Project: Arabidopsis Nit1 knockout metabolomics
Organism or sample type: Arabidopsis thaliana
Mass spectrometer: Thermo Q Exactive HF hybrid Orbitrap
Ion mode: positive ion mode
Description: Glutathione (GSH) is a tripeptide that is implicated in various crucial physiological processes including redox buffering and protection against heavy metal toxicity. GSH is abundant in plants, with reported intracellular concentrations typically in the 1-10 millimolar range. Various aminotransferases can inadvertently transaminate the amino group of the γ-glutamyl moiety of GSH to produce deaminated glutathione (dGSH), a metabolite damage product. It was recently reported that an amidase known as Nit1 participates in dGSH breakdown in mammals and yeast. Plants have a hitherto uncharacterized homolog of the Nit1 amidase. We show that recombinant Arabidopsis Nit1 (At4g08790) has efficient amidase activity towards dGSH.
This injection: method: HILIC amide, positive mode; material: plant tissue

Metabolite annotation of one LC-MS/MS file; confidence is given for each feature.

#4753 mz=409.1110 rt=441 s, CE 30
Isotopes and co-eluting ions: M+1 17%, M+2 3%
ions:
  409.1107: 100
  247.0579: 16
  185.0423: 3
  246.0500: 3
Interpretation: Ion C17H22NaO10+, likely [M+Na]+ of C17H22O10; structure open. Likely class: Organooxygen compounds.
Possible structures for C17H22O10 [M+Na]+ (probability): Sinapic acid O-glucoside, COc1cc(C=CC(=O)O)cc(OC)c1OC1OC(CO)C(O)C(O)C1O, p=48% | Sinapoylhexoside, COc1cc(C=CC(=O)OC2OC(CO)C(O)C(O)C2O)cc(OC)c1O, p=3% | none of these, p=49%

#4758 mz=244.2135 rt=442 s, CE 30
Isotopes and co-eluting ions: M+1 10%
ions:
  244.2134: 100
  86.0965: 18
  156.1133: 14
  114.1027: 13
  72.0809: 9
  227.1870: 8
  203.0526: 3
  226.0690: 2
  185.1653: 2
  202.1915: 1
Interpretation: Ion C11H26N5O+, likely [M+H]+ of C11H25N5O; structure open. Likely class: Carboxylic acids and derivatives.

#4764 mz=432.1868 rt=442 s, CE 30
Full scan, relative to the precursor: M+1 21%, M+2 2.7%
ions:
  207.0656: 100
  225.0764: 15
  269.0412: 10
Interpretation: Assigned ions: 225.0764 C11H13O5+, 207.0656 C11H11O4+. Composition C19H30NO10+; not identified further.

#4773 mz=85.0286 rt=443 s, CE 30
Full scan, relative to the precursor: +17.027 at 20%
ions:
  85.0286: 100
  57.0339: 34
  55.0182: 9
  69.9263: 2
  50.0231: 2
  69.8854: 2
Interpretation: Composition C4H5O2+; not identified further. Possibly formed in the source.

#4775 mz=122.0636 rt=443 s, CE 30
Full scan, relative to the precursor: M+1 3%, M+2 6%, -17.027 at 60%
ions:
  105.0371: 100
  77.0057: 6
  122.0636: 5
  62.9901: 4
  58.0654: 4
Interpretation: Composition C4H12NOS+; not identified further.

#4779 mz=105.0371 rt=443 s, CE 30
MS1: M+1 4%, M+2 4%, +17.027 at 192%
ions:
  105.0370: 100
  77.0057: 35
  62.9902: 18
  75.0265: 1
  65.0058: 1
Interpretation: Main product ions: 77.0057 C2H5OS+, 62.9902 CH3OS+. Composition C4H9OS+; not identified further.

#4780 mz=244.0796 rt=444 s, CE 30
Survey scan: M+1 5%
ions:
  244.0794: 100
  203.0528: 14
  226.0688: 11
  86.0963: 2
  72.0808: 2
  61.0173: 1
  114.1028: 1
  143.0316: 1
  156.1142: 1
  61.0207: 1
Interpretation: Ion C8H15NNaO6+, likely [M+Na]+ of C8H15NO6; structure open. Likely class: Organooxygen compounds.
Possible structures for C8H15NO6 [M+Na]+ (probability): N#CCC(O)C(O)C(O)C(O)C(O)CO (in silico), p=15% | N-Acetyl-D-Mannosamine, CC(=O)NC(C=O)C(O)C(O)C(O)CO, p=13% | N-acetylglucosamine, CC(=O)NC1C(O)OC(CO)C(O)C1O, p=6% | none of these, p=66%

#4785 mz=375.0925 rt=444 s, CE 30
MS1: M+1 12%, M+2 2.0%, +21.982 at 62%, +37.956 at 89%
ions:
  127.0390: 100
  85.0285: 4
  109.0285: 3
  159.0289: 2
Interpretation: Ion C15H19O11+, likely [M+H]+ of C15H18O11; structure open.
Possible structures for C15H18O11 [M+H]+ (probability): Cc1occc(=O)c1OC1OC(COC(=O)CC(=O)O)C(O)C(O)C1O (in silico), p=20% | none of these, p=80%

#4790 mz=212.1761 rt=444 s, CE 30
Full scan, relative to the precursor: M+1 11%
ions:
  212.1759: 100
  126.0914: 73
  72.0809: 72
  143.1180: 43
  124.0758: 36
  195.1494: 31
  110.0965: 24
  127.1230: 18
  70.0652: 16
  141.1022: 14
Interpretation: Fragments: 143.1180 C7H15N2O+, 126.0914 C7H12NO+, 124.0758 C7H10NO+, 72.0809 C4H10N+. Ion C11H22N3O+, likely [M+H]+ of C11H21N3O; structure open.
Possible structures for C11H21N3O [M+H]+ (probability): C#CCC(=O)NCCCNCCCCN (in silico), p=14% | none of these, p=86%

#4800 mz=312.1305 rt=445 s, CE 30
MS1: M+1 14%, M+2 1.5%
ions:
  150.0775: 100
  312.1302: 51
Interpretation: Ion C12H18N5O5+, likely [M+H]+ of C12H17N5O5; structure open.
Possible structures for C12H17N5O5 [M+H]+ (probability): CNc1ncnc2c1ncn2C1OC(CO)C(O)C(O)C1O, p=15% | none of these, p=85%

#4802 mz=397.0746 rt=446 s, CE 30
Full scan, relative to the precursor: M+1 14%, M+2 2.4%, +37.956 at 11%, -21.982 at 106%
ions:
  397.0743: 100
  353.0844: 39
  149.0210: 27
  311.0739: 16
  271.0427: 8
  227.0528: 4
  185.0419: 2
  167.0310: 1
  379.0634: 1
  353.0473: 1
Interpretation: Assigned ions: 353.0844 C14H18NaO9+, 311.0739 C12H16NaO8+, 271.0427 C9H12NaO8+, 227.0528 C8H12NaO6+, 185.0419 C6H10NaO5+, 149.0210 C6H6NaO3+. Ion C15H18NaO11+, likely [M+Na]+ of C15H18O11; structure open. Likely class: Organooxygen compounds.
Possible structures for C15H18O11 [M+Na]+ (probability): Cc1occc(=O)c1OC1OC(COC(=O)CC(=O)O)C(O)C(O)C1O (in silico), p=17% | Cc1cc(OC2OC(COC(=O)CC(=O)O)C(O)C(O)C2O)cc(=O)o1 (in silico), p=3% | none of these, p=80%

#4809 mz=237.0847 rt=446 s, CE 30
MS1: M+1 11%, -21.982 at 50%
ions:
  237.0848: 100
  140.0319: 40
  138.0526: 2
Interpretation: Peaks explained: 140.0319 C4H7NNaO3+, 138.0526 C5H9NNaO2+. Ion C9H14N2NaO4+, likely [M+Na]+ of C9H14N2O4; structure open. Likely class: Carboxylic acids and derivatives.
Possible structures for C9H14N2O4 [M+Na]+ (probability): 1-(2-acetamidoacetyl)pyrrolidine-2-carboxylic acid, CC(=O)NCC(=O)N1CCCC1C(=O)O, p=46% | CC(NC=O)C(=O)N1CCCC1C(=O)O (in silico), p=3% | none of these, p=51%

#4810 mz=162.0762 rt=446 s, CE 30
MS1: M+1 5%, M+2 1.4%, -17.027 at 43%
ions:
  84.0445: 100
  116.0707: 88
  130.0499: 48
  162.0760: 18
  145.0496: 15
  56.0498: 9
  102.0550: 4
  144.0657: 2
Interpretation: Fragment formulas: 130.0499 C5H8NO3+, 116.0707 C5H10NO2+, 84.0445 C4H6NO+. Neutral formula C6H11NO4 ([M+H]+); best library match Glutamic acid gamma methyl ester, SMILES COC(=O)CCC(N)C(=O)O.

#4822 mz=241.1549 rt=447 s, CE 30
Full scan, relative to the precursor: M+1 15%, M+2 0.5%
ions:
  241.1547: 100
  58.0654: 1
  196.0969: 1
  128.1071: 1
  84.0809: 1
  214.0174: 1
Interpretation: Fragment formulas: 196.0969 C10H14NO3+, 58.0654 C3H8N+. Composition C12H21N2O3+; not identified further.

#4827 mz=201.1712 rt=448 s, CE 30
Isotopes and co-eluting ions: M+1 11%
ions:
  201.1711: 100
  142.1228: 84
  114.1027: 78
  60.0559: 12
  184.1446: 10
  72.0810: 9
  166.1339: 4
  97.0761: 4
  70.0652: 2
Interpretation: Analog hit: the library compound | CC(O)CNCCc1c[nH]cn1 | [M+NH4]+ | delta +14.0157 | +CH2. (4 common, 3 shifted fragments) Formula C9H17N3O, [M+NH4]+. Most simply one more CH2 (methylated form or homolog), position undetermined.

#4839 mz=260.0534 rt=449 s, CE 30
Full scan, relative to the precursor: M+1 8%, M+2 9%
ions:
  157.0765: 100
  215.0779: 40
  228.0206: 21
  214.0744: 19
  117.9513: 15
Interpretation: Unknown.

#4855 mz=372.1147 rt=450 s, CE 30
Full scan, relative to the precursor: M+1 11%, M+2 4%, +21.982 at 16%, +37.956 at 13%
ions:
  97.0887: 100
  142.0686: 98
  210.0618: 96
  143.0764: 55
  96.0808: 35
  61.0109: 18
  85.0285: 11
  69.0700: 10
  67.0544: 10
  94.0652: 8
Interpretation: Ion C13H26NO7S2+, likely [M+H]+ of C13H25NO7S2; structure open. Likely class: Organooxygen compounds.

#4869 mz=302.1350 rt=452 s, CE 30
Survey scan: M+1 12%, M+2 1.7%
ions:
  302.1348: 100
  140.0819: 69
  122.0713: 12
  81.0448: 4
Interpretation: Ion C12H20N3O6+, likely [M+H]+ of C12H19N3O6; structure open. Likely class: Organooxygen compounds.
Possible structures for C12H19N3O6 [M+H]+ (probability): Cc1ncc(COC2OC(CO)C(O)C(O)C2O)c(N)n1 (in silico), p=16% | none of these, p=84%

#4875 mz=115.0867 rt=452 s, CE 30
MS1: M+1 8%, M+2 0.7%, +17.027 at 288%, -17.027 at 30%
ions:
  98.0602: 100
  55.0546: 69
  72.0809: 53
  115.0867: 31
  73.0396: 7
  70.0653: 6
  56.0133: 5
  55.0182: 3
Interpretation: Fragment formulas: 98.0602 C5H8NO+, 73.0396 C2H5N2O+, 72.0809 C4H10N+, 55.0546 C4H7+. Composition C5H11N2O+; not identified further.

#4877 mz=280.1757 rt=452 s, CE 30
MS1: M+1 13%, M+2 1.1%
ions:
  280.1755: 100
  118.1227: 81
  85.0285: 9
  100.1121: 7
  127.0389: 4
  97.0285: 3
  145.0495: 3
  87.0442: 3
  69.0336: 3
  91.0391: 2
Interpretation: Composition C12H26NO6+; not identified further.

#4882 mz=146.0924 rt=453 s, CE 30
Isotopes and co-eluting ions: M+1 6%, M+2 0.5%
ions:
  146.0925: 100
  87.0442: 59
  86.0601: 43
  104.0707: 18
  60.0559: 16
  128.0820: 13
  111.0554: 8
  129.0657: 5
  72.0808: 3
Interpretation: Fragment formulas: 87.0442 C4H7O2+, 86.0601 C4H8NO+. [M+H]+, C5H11N3O2, C(N)(N)=NCCCC(=O)O, 4-guanidinobutanoic acid [level 2]. Compound class: Organic acids and derivatives > Carboxylic acids and derivatives.

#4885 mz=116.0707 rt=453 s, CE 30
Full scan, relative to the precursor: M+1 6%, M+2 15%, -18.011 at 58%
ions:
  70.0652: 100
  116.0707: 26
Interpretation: Composition C5H10NO2+; not identified further. Likely class: Carboxylic acids and derivatives. Possibly formed in the source.

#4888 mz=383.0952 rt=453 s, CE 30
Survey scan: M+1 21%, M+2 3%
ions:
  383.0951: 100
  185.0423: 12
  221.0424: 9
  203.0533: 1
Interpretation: Ion C15H20NaO10+, likely [M+Na]+ of C15H20O10; structure open.

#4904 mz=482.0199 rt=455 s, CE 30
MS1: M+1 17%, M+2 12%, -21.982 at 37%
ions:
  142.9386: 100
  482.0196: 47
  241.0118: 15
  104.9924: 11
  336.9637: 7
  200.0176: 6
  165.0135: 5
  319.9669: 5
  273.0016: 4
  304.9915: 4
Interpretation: No confident match or formula.

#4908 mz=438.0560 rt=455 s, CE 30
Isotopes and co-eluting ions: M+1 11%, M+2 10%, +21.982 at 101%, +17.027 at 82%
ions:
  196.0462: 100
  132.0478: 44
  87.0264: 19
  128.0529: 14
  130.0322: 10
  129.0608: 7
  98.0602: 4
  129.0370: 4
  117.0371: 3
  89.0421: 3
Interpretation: Fragments: 132.0478 C5H10NOS+, 128.0529 C6H10NS+, 87.0264 C4H7S+. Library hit: Glucoraphanin; C12H23NO10S3; [M+H]+; CS(=O)CCCCC(=NOS(=O)(=O)O)SC1OC(CO)C(O)C(O)C1O. Compound class: Organic oxygen compounds / Organooxygen compounds.

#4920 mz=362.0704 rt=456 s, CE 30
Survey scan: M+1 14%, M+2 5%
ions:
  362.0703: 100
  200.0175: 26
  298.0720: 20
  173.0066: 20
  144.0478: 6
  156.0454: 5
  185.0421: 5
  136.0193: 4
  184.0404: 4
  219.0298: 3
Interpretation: Ion C12H21NNaO6S2+, likely [M+Na]+ of C12H21NO6S2; structure open. Likely class: Organooxygen compounds.
Possible structures for C12H21NO6S2 [M+Na]+ (probability): C[S+]([O-])C=CCCC(=N)SC1OC(CO)C(O)C(O)C1O (in silico), p=16% | CSC=CCCC(=NO)SC1OC(CO)C(O)C(O)C1O, p=7% | none of these, p=77%

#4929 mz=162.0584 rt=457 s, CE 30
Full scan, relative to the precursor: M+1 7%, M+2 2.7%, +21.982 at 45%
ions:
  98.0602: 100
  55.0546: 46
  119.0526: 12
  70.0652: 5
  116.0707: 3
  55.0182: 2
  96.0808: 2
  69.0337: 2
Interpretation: Main product ions: 98.0602 C5H8NO+, 55.0546 C4H7+. Composition C6H12NO2S+; not identified further.

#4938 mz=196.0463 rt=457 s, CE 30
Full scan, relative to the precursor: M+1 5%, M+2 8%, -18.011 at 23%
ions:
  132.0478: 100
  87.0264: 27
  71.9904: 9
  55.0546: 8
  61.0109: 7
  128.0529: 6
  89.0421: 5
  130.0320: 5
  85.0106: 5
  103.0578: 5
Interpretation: Composition C6H14NO2S2+; not identified further.

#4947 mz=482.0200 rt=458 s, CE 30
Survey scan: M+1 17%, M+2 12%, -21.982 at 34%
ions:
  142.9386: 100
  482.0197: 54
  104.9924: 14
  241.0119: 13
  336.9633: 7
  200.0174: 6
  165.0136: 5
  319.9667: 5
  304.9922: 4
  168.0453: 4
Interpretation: No confident match or formula.

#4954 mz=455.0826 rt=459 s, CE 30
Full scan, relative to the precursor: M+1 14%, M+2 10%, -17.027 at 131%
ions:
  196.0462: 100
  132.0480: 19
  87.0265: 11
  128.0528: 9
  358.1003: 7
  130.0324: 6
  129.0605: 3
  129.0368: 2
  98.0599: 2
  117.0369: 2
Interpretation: Main product ions: 132.0480 C5H10NOS+, 130.0324 C5H8NOS+, 128.0528 C6H10NS+, 87.0265 C4H7S+. Putatively Glucoraphanin (C12H23NO10S3, [M+NH4]+): CS(=O)CCCCC(=NOS(=O)(=O)O)SC1OC(CO)C(O)C(O)C1O. Compound class: Organic oxygen compounds / Organooxygen compounds.

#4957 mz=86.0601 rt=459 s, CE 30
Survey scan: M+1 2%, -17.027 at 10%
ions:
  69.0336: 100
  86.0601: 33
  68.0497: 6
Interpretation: Composition C4H8NO+; not identified further.

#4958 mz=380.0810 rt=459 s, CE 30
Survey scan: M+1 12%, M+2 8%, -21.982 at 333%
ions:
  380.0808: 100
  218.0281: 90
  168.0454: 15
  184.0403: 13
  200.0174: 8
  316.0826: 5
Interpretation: Ion C12H23NNaO7S2+, likely [M+Na]+ of C12H23NO7S2; structure open. Likely class: Organooxygen compounds.
Possible structures for C12H23NO7S2 [M+Na]+ (probability): CS(=O)CCCCC(=NO)SC1OC(CO)C(O)C(O)C1O, p=47% | none of these, p=53%

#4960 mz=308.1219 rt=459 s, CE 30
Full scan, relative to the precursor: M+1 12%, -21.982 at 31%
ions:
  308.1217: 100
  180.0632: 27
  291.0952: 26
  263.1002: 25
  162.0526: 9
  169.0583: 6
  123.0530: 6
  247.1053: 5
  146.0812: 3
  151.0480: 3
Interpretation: Fragments: 291.0952 C12H16N2NaO5+, 263.1002 C11H16N2NaO4+, 180.0632 C7H11NNaO3+. Ion C12H19N3NaO5+, likely [M+Na]+ of C12H19N3O5; structure open. Likely class: Carboxylic acids and derivatives.
Possible structures for C12H19N3O5 [M+Na]+ (probability): CC(=O)N1CCCC1C(=O)NC(CCC(N)=O)C(=O)O (in silico), p=20% | none of these, p=80%

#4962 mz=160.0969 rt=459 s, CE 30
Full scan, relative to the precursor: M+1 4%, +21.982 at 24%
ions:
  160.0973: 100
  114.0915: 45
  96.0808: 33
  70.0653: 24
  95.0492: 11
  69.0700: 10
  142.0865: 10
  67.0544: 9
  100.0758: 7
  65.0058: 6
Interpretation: Peaks explained: 114.0915 C6H12NO+, 96.0808 C6H10N+, 70.0653 C4H8N+. Ion C7H14NO3+, likely [M+H]+ of C7H13NO3; structure open. Likely class: Carboxylic acids and derivatives.

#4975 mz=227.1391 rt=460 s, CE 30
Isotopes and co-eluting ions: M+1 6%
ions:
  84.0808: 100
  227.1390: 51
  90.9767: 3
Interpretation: Ion C11H19N2O3+, likely [M+H]+ of C11H18N2O3; structure open. Likely class: Carboxylic acids and derivatives.
Possible structures for C11H18N2O3 [M+H]+ (probability): 1-(piperidine-2-carbonyl)pyrrolidine-2-carboxylic acid, O=C(O)C1CCCN1C(=O)C1CCCCN1, p=39% | none of these, p=61%

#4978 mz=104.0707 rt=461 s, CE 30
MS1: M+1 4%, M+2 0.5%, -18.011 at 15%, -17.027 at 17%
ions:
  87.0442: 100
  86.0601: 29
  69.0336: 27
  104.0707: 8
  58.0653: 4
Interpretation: Fragment formulas: 87.0442 C4H7O2+, 86.0601 C4H8NO+, 69.0336 C4H5O+. Composition C4H10NO2+; not identified further. Possibly formed in the source.

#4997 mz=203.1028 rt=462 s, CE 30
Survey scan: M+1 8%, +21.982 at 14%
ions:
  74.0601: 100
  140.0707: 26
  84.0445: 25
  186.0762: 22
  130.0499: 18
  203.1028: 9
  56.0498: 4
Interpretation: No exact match. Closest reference: Glutamylglycine, NC(CCC(=O)NCC(=O)O)C(=O)O ([M+H]+ 205.0819), shifted by -1.9793 (+CH2 -O). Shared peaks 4, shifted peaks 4. Formula C8H14N2O4, [M+H]+. Treat the relationship as a lead only.

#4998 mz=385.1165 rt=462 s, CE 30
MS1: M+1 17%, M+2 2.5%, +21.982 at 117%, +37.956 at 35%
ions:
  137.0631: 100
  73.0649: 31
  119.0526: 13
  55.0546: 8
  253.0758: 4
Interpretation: Composition C14H25O10S+; not identified further. This ion alone may not settle the call.
